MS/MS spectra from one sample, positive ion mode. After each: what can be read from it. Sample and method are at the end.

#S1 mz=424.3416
85.0289;100.0% <C4H5O2+>|424.3406;79.5% <C25H46NO4+ (precursor)>|60.0816;13.0% <C3H10N+>|69.0706;6.0% <C5H9+>|55.0551;5.6% <C4H7+>|81.0705;4.6% <C6H9+>|67.0549;4.4% <C5H7+>|144.1014;3.9%|239.1490;3.0%|95.0862;2.8%|83.0861;2.7%|97.1016;2.3%|57.0343;2.3%|89.0603;1.3%
Best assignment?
The ion is C25H46NO4+. Class: Fatty Acyls. (p = 1.00). tR 1.1 min. CE 40.

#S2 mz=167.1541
167.1539;100.0% <C10H19N2+ (precursor)>|125.1073;19.1% <C7H13N2+ (C3H6 lost)>|84.9602;9.7%|139.1227;9.2% <C8H15N2+ (C2H4 lost)>|126.1277;3.5% <C8H16N+ (C2H3N lost)>|138.1149;3.2%|123.0917;2.9% <C7H11N2+ (C3H8 lost)>|70.0658;2.8% <C4H8N+ (C6H11N lost)>|98.0968;2.6% <C6H12N+ (C4H7N lost)>|122.0964;2.4% <C8H12N+ (C2H7N lost)>|124.1120;2.3% <C8H14N+ (C2H5N lost)>|125.0710;2.0%|152.1304;1.6%|111.0919;1.6% <C6H11N2+ (C4H8 lost)>
What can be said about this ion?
The ion is C10H19N2+. (p = 0.99). tR 1.2 min. CE 40.

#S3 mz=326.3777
326.3772;100.0% <C22H48N+ (precursor)>|186.2213;11.5% <C12H28N+>|57.0708;4.8% <C4H9+>|58.0660;3.8% <C3H8N+>|71.0860;1.1% <C5H11+>|184.2056;1.0% <C12H26N+>|98.9843;0.8%|85.1015;0.6%
Annotation?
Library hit: Didecyl-dimethylammonium; C22H48N; [M]+; CCCCCCCCCC[N+](C)(C)CCCCCCCCCC. Chain isomers are possible. tR 1.2 min. CE 40.

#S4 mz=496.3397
184.0730;100.0% <C5H15NO4P+>|86.0969;26.9% <C5H12N+>|124.9998;18.9% <C2H6O4P+>|60.0816;5.7% <C3H10N+>|496.3385;3.6% <C24H51NO7P+ (precursor)>|104.1072;2.5%|98.9844;2.4%|71.0737;2.3%|478.3263;1.0%
What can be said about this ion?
[M+H]+ of LPC 16:0, C24H50NO7P (rule-based lipid annotation). tR 1.2 min. CE 40.

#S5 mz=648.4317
103.0393;100.0% <C4H7O3+>|291.2313;11.1% <C19H31O2+>|71.0863;9.5% <C5H11+>|648.4315;9.4% <C33H62NO11+ (precursor)>|121.0649;8.3% <C8H9O+>|57.0708;6.5% <C4H9+>|247.2055;6.0% <C17H27O+>|89.0602;5.7% <C4H9O2+>|235.1165;5.6%|85.1016;5.2% <C6H13+>|147.0651;4.5% <C6H11O4+>|59.0500;4.2%|91.0547;4.2% <C7H7+>|165.0907;3.9% <C10H13O2+>
What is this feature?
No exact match. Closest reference: Nonoxynol-9, CCCCCCCCCc1ccc(OCCOCCOCCOCCOCCOCCOCCOCCOCCO)cc1 ([M+NH4]+ 634.4525), shifted by +13.9793 (+O -H2). That gives C33H58O11 ([M+NH4]+). Most simply CH2 oxidized to a carbonyl, position undetermined. The link is tentative. tR 1.2 min. CE 40.

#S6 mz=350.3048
227.2006;100.0% <C14H27O2+>|305.2468;68.4% <C20H33O2+ (C2H7N lost)>|60.0817;29.2% <C3H10N+>|72.9218;26.9%|166.1292;22.6%
Annotation?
The ion is C22H40NO2+. (p = 0.92). tR 1.2 min. CE 40.
Structure candidates for C22H36O2 [M+NH4]+, most likely first: Ganaxolone, CC(=O)C1CCC2C3CCC4CC(C)(O)CCC4(C)C3CCC12C: 0.19; something else: 0.81

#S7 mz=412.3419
85.0290;100.0% <C4H5O2+>|412.3414;64.7% <C24H46NO4+ (precursor)>|60.0817;12.7% <C3H10N+>|353.2672;3.9%|57.0707;3.7%|69.0707;3.0%|144.1017;2.6%|57.0342;1.9%|108.8541;1.7%
Annotation?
CAR 17:1, C24H45NO4, [M+H]+; acylcarnitine by its class-specific fragments. tR 1.2 min. CE 40.

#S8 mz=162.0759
73.0291;100.0% <C3H5O2+ (C3H7NO2 lost)>|116.0707;33.5% <C5H10NO2+ (CH2O2 lost)>|70.0658;10.0% <C4H8N+ (C2H4O4 lost)>|162.0762;9.1% <C6H12NO4+ (precursor)>|100.0759;2.5%|121.1013;1.7%|100.1124;1.7%|72.0451;1.7%|88.0761;1.5%|83.0231;1.4%
Which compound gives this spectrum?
The ion is C6H12NO4+. (p = 0.99). tR 1.2 min. CE 40.

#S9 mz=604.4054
103.0393;100.0% <C4H7O3+>|184.0730;16.4% <C9H12O4+•>|121.0649;10.1% <C8H9O+>|291.2310;10.1% <C19H31O2+>|71.0862;9.1% <C5H11+>|604.4089;8.1% <C31H58NO10+ (precursor)>|86.0970;6.5%|57.0707;6.4% <C4H9+>|89.0603;6.0% <C4H9O2+>|247.2049;6.0% <C17H27O+>|165.0906;5.7% <C10H13O2+>|235.1167;5.4%|133.0860;4.7% <C6H13O3+>|59.0500;4.6% <C3H7O+>
Which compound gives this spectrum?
The ion is C31H58NO10+. (p = 0.97). tR 1.2 min. CE 40.

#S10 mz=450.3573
85.0290;100.0% <C4H5O2+>|450.3564;92.6% <C27H48NO4+ (precursor)>|81.0704;20.8% <C6H9+>|60.0816;20.4% <C3H10N+>|67.0550;18.8% <C5H7+>|95.0858;17.0% <C7H11+>|88.1125;12.1% <C5H14N+>|69.0704;7.6% <C5H9+>|55.0550;7.0% <C4H7+>|109.1013;4.9% <C8H13+>|107.0857;4.0% <C8H11+>|79.0547;3.8%|144.1010;3.7%|57.0343;3.7%
What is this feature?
The ion is C27H48NO4+. Class: Fatty Acyls. (p = 1.00). tR 1.2 min. CE 40.

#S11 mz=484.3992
173.1322;100.0% <C13H17+>|384.2888;17.3%|88.1126;16.4% <C5H14N+>|131.0855;13.0% <C10H11+>|185.1320;10.7% <C14H17+>|85.0653;8.5% <C5H9O+>|327.2315;7.9%|255.2101;5.6% <C19H27+>|57.0708;4.3% <C4H9+>|81.0704;4.0%|143.0853;3.6%|87.0445;3.4%|159.1165;3.3%|102.0919;3.0%
Annotation?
Best formula C28H53NO5 as [M+H]+; not identified further. tR 1.2 min. CE 40.

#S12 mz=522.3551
184.0730;100.0% <C5H15NO4P+>|86.0969;29.7% <C5H12N+>|124.9998;19.9% <C2H6O4P+>|60.0816;5.9% <C3H10N+>|522.3536;3.7% <C26H53NO7P+ (precursor)>|71.0736;2.8%|104.1073;2.7%|98.9845;2.7%
Annotation?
LPC 18:1, C26H52NO7P, [M+H]+; lysophosphatidylcholine by its class-specific fragments. tR 1.2 min. CE 40.

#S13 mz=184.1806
86.0969;100.0% <C5H12N+ (C5H10N2 lost)>|184.1809;77.8% <C10H22N3+ (precursor)>|96.0812;76.6% <C6H10N+ (C4H12N2 lost)>|124.9998;76.4%|72.0815;71.9% <C4H10N+>|113.1075;70.1% <C6H13N2+ (C4H9N lost)>|98.0968;63.8% <C6H12N+ (C4H10N2 lost)>|139.1228;44.0% <C8H15N2+ (C2H7N lost)>|98.9848;19.8%|60.0815;18.7% <C3H10N+>|70.0657;13.9% <C4H8N+>|71.0736;9.4%|97.0763;7.7% <C5H9N2+ (C5H13N lost)>|141.1381;6.9%
Identity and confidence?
The ion is C10H22N3+. (p = 0.98). tR 1.2 min. CE 40.

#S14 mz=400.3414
85.0289;100.0% <C4H5O2+>|400.3409;59.3% <C23H46NO4+ (precursor)>|60.0816;10.0% <C3H10N+>|341.2679;4.5% <C20H37O4+ (C3H9N lost)>|144.1017;2.1%|57.0708;1.9%|57.0344;1.8%|71.0862;1.1%|95.0858;1.0%
Best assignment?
The ion is C23H46NO4+. Class: Fatty Acyls. (p = 1.00). tR 1.2 min. CE 40.

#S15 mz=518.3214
104.1073;100.0% <C5H14NO+>|459.2463;48.3%|518.3196;29.9% <C24H50NNaO7P+ (precursor)>|86.0969;22.2% <C5H12N+>|146.9815;13.8% <C2H5NaO4P+>|313.2727;8.6%|60.0816;5.0%|57.0708;4.7%|71.0737;4.2%|71.0863;2.5%|95.0859;1.9% <C7H11+>|85.1015;1.6% <C6H13+>|56.0503;1.4%|81.0706;1.3% <C6H9+>
Best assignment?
Lipid LPC 16:0 (C24H50NO7P, [M+Na]+), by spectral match. tR 1.2 min. CE 40.

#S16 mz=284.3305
284.3304;100.0% <C19H42N+ (precursor)>|60.0816;18.5% <C3H10N+>|57.0707;4.0% <C4H9+>|239.1474;1.7%|58.0660;1.6% <C3H8N+>|89.0600;1.6%|73.0290;1.1%|85.1016;0.8% <C6H13+>|133.0854;0.8%|100.1119;0.6%|218.9850;0.6%
Best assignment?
C19H42N+; most likely C19H42N as [M]+. No structure assigned. Class: Organonitrogen compounds. (p = 0.97). tR 1.2 min. CE 40.
Structure candidates for C19H42N [M]+, most likely first: cetrimonium, CCCCCCCCCCCCCCCC[N+](C)(C)C: 0.11; something else: 0.89

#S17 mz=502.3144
133.1010;100.0% <C10H13+>|149.0958;31.5% <C10H13O+>|91.0547;24.1% <C7H7+>|171.1012;17.3% <C9H15O3+>|189.1115;14.6%|57.0708;10.6%|111.0806;7.7%|153.0907;7.4% <C9H13O2+>|81.0705;7.1%|127.0754;6.7%|79.0547;6.6% <C6H7+>|105.0700;5.7% <C8H9+>|85.0653;5.6% <C5H9O+>|69.0342;5.5%
Annotation?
[M+NH4]+ of C29H40O6; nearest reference CCCc1ccc(C2OC(C(O)CO)C3OC(c4ccc(CCC)cc4)OC(CCC)C3O2)cc1, or a close isomer. Belongs to Benzene and substituted derivatives. tR 1.2 min. CE 40.

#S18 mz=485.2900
133.1010;100.0% <C10H13+>|91.0547;43.5% <C7H7+>|105.0701;8.6% <C8H9+>|147.0801;3.2% <C10H11O+>|104.0623;3.2%|149.0959;2.7% <C10H13O+>|171.1015;1.4%|79.0548;1.3%|57.0708;1.3%|111.0805;1.1% <C7H11O+>
What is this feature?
C29H40O6, [M+H]+: CCCc1ccc(C2OC(C(O)CO)C3OC(c4ccc(CCC)cc4)OC(CCC)C3O2)cc1 or an isomer (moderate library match). tR 1.2 min. CE 40.

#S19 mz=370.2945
227.1275;100.0% <C12H19O4+>|121.0649;55.5% <C8H9O+>|71.0862;37.1% <C5H11+>|89.0600;31.5%|165.0910;29.5% <C10H13O2+>|120.1023;25.7%|57.0706;23.8% <C4H9+>|102.0917;21.5%|58.0660;21.0%|85.0285;20.3% <C4H5O2+>|88.1127;19.9%|85.1012;16.2% <C6H13+>|291.2321;14.5% <C19H31O2+ (C2H9NO2 lost)>|212.1767;14.4%
What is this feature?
The ion is C21H40NO4+. (p = 0.99). tR 1.3 min. CE 40.

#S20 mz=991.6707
496.3380;100.0%|184.0730;86.2% <C5H15NO4P+>|104.1073;81.4% <C5H14NO+>|86.0970;41.8% <C5H12N+>|124.9998;24.0% <C2H6O4P+>|991.6664;8.4% <C48H101N2O14P2+ (precursor)>|478.3268;8.4%|71.0736;5.5%|98.9844;3.2%|313.2729;2.1%|599.4386;1.8%|510.3539;1.6%
What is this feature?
The ion is C48H101N2O14P2+. Class: Glycerophospholipids. (p = 0.98). tR 1.3 min. CE 40.

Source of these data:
Source: Mus musculus
MS platform: Thermo Q Exactive Plus Orbitrap
Study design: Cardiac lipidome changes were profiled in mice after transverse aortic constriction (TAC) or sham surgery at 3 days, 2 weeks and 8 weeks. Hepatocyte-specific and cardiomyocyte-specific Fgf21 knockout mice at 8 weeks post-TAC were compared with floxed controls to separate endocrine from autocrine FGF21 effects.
Material: heart
Method: positive ion mode, reversed phase C18
Time: 3 days post-surgery
Treatment: sham surgery (control)
Genotype: Fgf21 floxed control (wild type)
Dataset: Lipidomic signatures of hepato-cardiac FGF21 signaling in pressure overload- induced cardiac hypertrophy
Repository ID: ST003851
